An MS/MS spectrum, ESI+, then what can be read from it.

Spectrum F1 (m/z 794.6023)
strong (>30%): 184.074 [C5H15NO4P+]
medium (5-30%): 734.613 735.622
Identity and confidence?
Level 3: PC O-38:5 | C46H84NO7P | [M+H]+. RT 1227 s.

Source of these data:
Source: Homo sapiens
Acquired on: LTQ Velos ETD
Method: LC-MS/MS lipidomics positive mode
Clinical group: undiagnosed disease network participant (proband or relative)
Material: blood plasma
Project: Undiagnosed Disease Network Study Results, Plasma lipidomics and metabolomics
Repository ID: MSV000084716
